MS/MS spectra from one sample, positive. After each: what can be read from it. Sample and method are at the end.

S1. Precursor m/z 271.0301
92.050,9 C6H6N+; 108.045,14 C6H6NO+; 116.027,4 C3H6N3S+; 156.011,100 C6H6NO2S+; 157.012,8; 271.030,50 C9H11N4O2S2+ precursor
Annotation?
[M+H]+ of sulfamethizole (C9H10N4O2S2); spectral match. Cc1nnc(NS(=O)(=O)c2ccc(N)cc2)s1. Compound class: Benzene and substituted derivatives. Elutes at 132 s.

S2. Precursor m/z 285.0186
92.052,17; 108.044,15 C6H6NO+; 130.015,5; 156.010,100; 157.012,7; 158.005,5; 285.018,63 C10H10ClN4O2S+ precursor
What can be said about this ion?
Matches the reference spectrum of Sulfachloropyridazine. Formula C10H9ClN4O2S, ion [M+H]+, structure c1(NS(=O)(=O)c2ccc(N)cc2)ccc(Cl)nn1. Ambiguous: Sulfaclozine (Nc1ccc(S(=O)(=O)Nc2cncc(Cl)n2)cc1) fits too. (Benzene and substituted derivatives). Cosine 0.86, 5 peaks. Elutes at 152 s.

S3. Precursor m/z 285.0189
92.051,11 C6H6N+; 108.045,18 C6H6NO+; 156.011,100 C6H6NO2S+; 157.012,5; 285.018,47 C10H10ClN4O2S+ precursor
Best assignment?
Neutral formula C10H9ClN4O2S ([M+H]+); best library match Sulfachloropyridazine, SMILES Nc1ccc(S(=O)(=O)Nc2ccc(Cl)nn2)cc1. Ambiguous: Sulfaclozine (Nc1ccc(S(=O)(=O)Nc2cncc(Cl)n2)cc1) fits too. Belongs to Benzene and substituted derivatives. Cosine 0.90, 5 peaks. Elutes at 153 s.

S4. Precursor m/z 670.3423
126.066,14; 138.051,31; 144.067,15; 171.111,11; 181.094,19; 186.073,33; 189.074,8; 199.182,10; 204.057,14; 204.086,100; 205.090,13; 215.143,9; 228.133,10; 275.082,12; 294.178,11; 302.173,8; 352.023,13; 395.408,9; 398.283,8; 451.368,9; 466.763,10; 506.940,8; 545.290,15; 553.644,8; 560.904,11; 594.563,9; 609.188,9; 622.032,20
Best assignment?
Unknown. Elutes at 157 s.

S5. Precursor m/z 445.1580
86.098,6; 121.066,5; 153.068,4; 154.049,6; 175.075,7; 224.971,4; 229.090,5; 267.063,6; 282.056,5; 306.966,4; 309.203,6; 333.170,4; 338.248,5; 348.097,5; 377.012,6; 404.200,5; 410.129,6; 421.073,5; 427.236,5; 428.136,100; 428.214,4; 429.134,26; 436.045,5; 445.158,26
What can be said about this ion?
Unassigned. Elutes at 209 s.

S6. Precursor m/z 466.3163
131.085,4; 147.119,4; 159.116,6 C12H15+; 209.135,7; 211.145,6; 213.162,6; 227.143,7 C16H19O+; 295.247,4; 319.241,8 C24H31+; 337.253,25 C24H33O+; 355.262,7; 412.284,100 C26H38NO3+ loss of 3 H2O; 413.291,20 C23H41O6+ loss of C3H3N; 430.295,58 C26H40NO4+ loss of 2 H2O; 431.299,9; 432.301,5; 448.303,21 C26H42NO5+ loss of H2O; 449.314,7; 466.315,8 C26H44NO6+ precursor
Annotation?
Formula C26H43NO6, ion [M+H]+. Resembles glycocholic acid (CC(CCC(=O)NCC(=O)O)C1CCC2C3C(O)CC4CC(O)CCC4(C)C3CC(O)C12C) but not peak for peak; possibly an isomer. Compound class: Lipids and lipid-like molecules / Steroids and steroid derivatives. Elutes at 221 s.

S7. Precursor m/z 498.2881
104.104,8; 126.020,34; 147.115,17; 159.118,13; 162.146,7; 169.082,8; 172.119,13; 180.027,10; 185.132,14 C14H17+; 208.060,10 C10H10NO4+; 227.143,18 C16H19O+; 227.174,8; 228.184,7; 239.170,6; 265.182,9; 319.233,14; 321.267,7; 330.168,9; 337.250,23 C24H33O+; 342.083,8; 420.057,7; 444.656,7; 462.267,100 C26H40NO4S+ loss of 2 H2O; 463.269,21; 464.258,9; 464.283,13; 480.224,7; 480.288,18
Annotation?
Ion formula C26H44NO6S+; adduct and structure open. Class: Steroids and steroid derivatives. Elutes at 225 s.

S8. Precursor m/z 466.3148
145.101,4; 159.115,8; 171.117,4 C13H15+; 187.143,5; 213.162,5; 227.144,6 C16H19O+; 229.158,6 C16H21O+; 319.243,9 C24H31+; 337.251,22 C24H33O+; 338.254,10; 355.264,4; 412.284,100 C26H38NO3+ loss of 3 H2O; 413.286,28; 430.297,40 C26H40NO4+ loss of 2 H2O; 431.303,11; 448.305,12 C26H42NO5+ loss of H2O; 449.306,5; 466.315,6 C26H44NO6+ precursor
Annotation?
C26H43NO6, [M+H]+: glycocholic acid or an isomer (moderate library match). CC(CCC(=O)NCC(=O)O)C1CCC2C3C(O)CC4CC(O)CCC4(C)C3CC(O)C12C. Compound class: Steroids and steroid derivatives. Elutes at 227 s.

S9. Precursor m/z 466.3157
76.042,6; 121.101,5; 133.100,4; 145.101,4; 147.115,4; 158.079,9; 159.117,8 C12H15+; 199.145,6; 209.132,7 C16H17+; 227.141,6 C16H19O+; 302.172,4; 319.240,11 C24H31+; 337.249,30; 338.254,9; 412.283,100 C26H38NO3+ loss of 3 H2O; 413.286,33; 414.292,4; 430.294,57 C26H40NO4+ loss of 2 H2O; 431.293,16; 448.303,15 C26H42NO5+ loss of H2O; 449.306,8; 466.318,10 C26H44NO6+ precursor
Identity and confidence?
Neutral formula C26H43NO6 ([M+H]+); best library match glycocholic acid, SMILES CC(CCC(=O)NCC(=O)O)C1CCC2C3C(O)CC4CC(O)CCC4(C)C3CC(O)C12C. Class: Steroids and steroid derivatives. Elutes at 228 s.

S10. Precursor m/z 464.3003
76.040,6 C2H6NO2+; 157.101,12 C12H13+; 158.077,6; 169.105,6; 175.111,6 C12H15O+; 183.117,9 C14H15+; 185.129,7; 199.146,11; 209.131,9 C16H17+; 211.146,7; 227.139,16; 235.150,7; 253.151,9; 267.171,7; 275.174,6; 293.187,8; 317.225,12 C24H29+; 335.235,53 C24H31O+; 336.239,26; 337.246,7; 353.247,13 C24H33O2+; 410.267,74 C26H36NO3+ loss of 3 H2O; 411.271,21; 428.281,100 C26H38NO4+ loss of 2 H2O; 429.282,32; 430.295,6; 446.289,47 C26H40NO5+ loss of H2O; 447.294,6
Best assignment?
Likely formula C26H41NO6 ([M+H]+, ion C26H42NO6+). Class: Steroids and steroid derivatives. Elutes at 244 s.
Possible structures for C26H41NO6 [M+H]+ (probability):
7-oxo-glycodeoxycholate, CC(CCC(=O)NCC(=O)O)C1CCC2C3C(=O)CC4CC(O)CCC4(C)C3CC(O)C12C: 0.44
not listed: 0.56

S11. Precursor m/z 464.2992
76.042,7; 119.085,4 C9H11+; 157.104,4; 158.081,10 C7H12NO3+; 159.112,5; 183.115,14; 185.129,5; 197.131,8 C15H17+; 199.146,5; 209.130,9; 227.144,9 C16H19O+; 229.163,4; 235.145,5; 241.164,4; 253.152,11; 317.223,18; 318.225,5; 328.190,9; 335.235,56 C24H31O+; 336.237,20; 353.247,12 C24H33O2+; 410.269,57 C26H36NO3+ loss of 3 H2O; 411.273,23; 428.279,100 C26H38NO4+ loss of 2 H2O; 429.284,30; 446.289,24 C26H40NO5+ loss of H2O; 447.285,7; 464.304,20 C26H42NO6+ precursor
What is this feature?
Likely formula C26H41NO6 ([M+H]+, ion C26H42NO6+). Class: Steroids and steroid derivatives. Elutes at 245 s.
Possible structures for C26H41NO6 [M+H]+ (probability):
7-oxo-glycodeoxycholate, CC(CCC(=O)NCC(=O)O)C1CCC2C3C(=O)CC4CC(O)CCC4(C)C3CC(O)C12C: 0.44
not listed: 0.56

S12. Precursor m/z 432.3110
76.042,14; 80.022,6; 81.072,9; 109.100,8 C8H13+; 144.096,5; 177.122,9; 178.126,6; 201.165,13 C15H21+; 215.179,9 C16H23+; 225.163,9 C17H21+; 227.155,6; 227.176,10; 229.193,6; 232.169,6 C15H22NO+; 241.200,8; 243.177,9; 274.906,8; 315.113,6; 320.205,6; 321.259,13 C24H33+; 332.216,5; 339.263,21; 359.107,6; 395.056,7; 398.190,6; 414.253,7; 414.298,100 C26H40NO3+ loss of H2O; 415.302,24
What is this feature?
Ion formula C26H42NO4+; adduct and structure open. Elutes at 246 s.

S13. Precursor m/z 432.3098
76.041,11; 107.085,7 C8H11+; 121.099,11; 133.099,8; 145.098,12; 147.114,10; 157.101,9 C12H13+; 161.133,17 C12H17+; 175.117,6; 175.146,19; 199.152,10; 213.154,10; 215.178,19 C16H23+; 217.158,23 C15H21O+; 227.175,6; 231.176,16 C16H23O+; 246.197,7; 253.185,15; 304.192,9 C18H26NO3+; 321.251,10; 337.253,16 C24H33O+ loss of C2H9NO3; 339.270,15 C24H35O+ loss of C2H7NO3; 340.271,10; 396.259,6; 412.283,18; 414.301,100 C26H40NO3+ loss of H2O; 415.298,64; 430.301,12
Identity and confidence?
Ion formula C26H42NO4+; adduct and structure open. Elutes at 247 s.

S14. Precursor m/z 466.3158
131.087,8; 147.115,9; 157.100,8 C12H13+; 158.080,15; 159.118,14 C12H15+; 161.135,11; 169.097,8; 183.114,9; 185.135,9; 197.130,7; 199.147,22 C15H19+; 201.162,12; 209.133,13 C16H17+; 211.152,8; 213.163,12 C16H21+; 227.142,23 C16H19O+; 227.174,7; 319.239,12; 337.250,46 C24H33O+; 338.255,17; 412.283,100 C26H38NO3+ loss of 3 H2O; 413.287,33; 428.274,11; 430.295,79 C26H40NO4+ loss of 2 H2O; 431.298,23; 448.300,14; 464.293,8; 466.315,10 C26H44NO6+ precursor
Identity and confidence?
glycocholic acid, C26H43NO6, [M+H]+, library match (level 2). SMILES CC(CCC(=O)NCC(=O)O)C1CCC2C3C(O)CC4CC(O)CCC4(C)C3CC(O)C12C. Belongs to Lipids and lipid-like molecules / Steroids and steroid derivatives. Elutes at 247 s.

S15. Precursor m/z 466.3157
158.081,4 C7H12NO3+; 209.130,6; 213.163,6 C16H21+; 227.142,9 C16H19O+; 319.241,10 C24H31+; 337.251,23 C24H33O+; 338.255,12 C16H36NO6+; 412.283,100 C26H38NO3+ loss of 3 H2O; 413.287,27; 414.290,5; 430.294,67 C26H40NO4+ loss of 2 H2O; 431.297,19; 448.306,18 C26H42NO5+ loss of H2O; 449.306,6; 466.314,12 C26H44NO6+ precursor
Which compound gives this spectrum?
Level 2: glycocholic acid | C26H43NO6 | [M+H]+ | CC(CCC(=O)NCC(=O)O)C1CCC2C3C(O)CC4CC(O)CCC4(C)C3CC(O)C12C. (Lipids and lipid-like molecules / Steroids and steroid derivatives). Elutes at 248 s.

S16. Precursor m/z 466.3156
158.081,5 C7H12NO3+; 209.131,7 C16H17+; 211.145,4; 213.163,4 C16H21+; 227.140,5; 227.177,4; 319.240,8 C24H31+; 337.250,22 C24H33O+; 338.254,5; 412.283,100 C26H38NO3+ loss of 3 H2O; 413.286,25; 430.294,54 C26H40NO4+ loss of 2 H2O; 431.298,18; 448.306,16 C26H42NO5+ loss of H2O; 449.309,5; 466.315,11 C26H44NO6+ precursor
What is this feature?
Putatively glycocholic acid (C26H43NO6, [M+H]+): CC(CCC(=O)NCC(=O)O)C1CCC2C3C(O)CC4CC(O)CCC4(C)C3CC(O)C12C. Class: Lipids and lipid-like molecules > Steroids and steroid derivatives. Elutes at 250 s.

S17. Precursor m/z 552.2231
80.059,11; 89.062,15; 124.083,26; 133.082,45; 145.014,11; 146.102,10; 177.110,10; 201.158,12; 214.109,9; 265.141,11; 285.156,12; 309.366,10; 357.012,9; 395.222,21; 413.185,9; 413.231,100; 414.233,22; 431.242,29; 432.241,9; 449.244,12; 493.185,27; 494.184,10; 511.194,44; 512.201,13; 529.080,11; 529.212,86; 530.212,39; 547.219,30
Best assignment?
No annotation. Elutes at 264 s.

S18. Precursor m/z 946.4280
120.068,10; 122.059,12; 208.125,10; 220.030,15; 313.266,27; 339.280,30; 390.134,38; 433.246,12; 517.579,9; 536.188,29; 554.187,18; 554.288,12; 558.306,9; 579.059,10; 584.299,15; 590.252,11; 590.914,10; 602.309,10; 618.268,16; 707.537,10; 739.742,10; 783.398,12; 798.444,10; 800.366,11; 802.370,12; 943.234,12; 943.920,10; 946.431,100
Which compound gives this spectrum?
No annotation. Elutes at 322 s.

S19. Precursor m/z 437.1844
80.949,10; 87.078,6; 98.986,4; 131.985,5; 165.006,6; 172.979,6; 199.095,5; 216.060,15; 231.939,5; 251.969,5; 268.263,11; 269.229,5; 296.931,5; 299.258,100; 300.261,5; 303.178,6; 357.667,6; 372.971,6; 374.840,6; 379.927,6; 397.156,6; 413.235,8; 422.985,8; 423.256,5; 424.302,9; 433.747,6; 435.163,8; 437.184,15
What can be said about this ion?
Unknown. Elutes at 333 s.

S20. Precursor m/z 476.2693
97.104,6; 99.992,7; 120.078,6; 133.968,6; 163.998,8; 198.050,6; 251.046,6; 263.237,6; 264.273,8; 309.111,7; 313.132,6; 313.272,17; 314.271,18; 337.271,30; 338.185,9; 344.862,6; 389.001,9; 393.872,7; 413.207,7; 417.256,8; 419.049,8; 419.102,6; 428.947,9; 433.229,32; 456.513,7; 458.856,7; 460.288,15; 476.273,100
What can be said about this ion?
Unknown. Elutes at 346 s.

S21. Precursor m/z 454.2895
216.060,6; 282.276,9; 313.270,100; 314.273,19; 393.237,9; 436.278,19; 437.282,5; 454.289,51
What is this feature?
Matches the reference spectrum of LPE 16:0: C21H44NO7P, ion [M+H]+. Compound class: lysophosphatidylethanolamine. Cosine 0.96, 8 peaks. Elutes at 352 s.

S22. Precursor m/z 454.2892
216.060,5; 282.276,11; 313.270,100; 314.273,22; 393.238,9 C19H38O6P+ loss of C2H7NO; 436.280,18 C21H43NO6P+ loss of H2O; 437.282,5; 454.290,48 C21H45NO7P+ precursor
What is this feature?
LPE 16:0, C21H44NO7P, [M+H]+ (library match). (lysophosphatidylethanolamine). Elutes at 353 s.

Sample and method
Sample origin: Homo sapiens
Instrument: impact
Material: feces
Clinical group: healthy
Time: day 2
Method: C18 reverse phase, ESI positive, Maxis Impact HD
Extract: ethanol-water (9:1)
Project: Malawi Legume Study
Tags: Stool, metabolomics
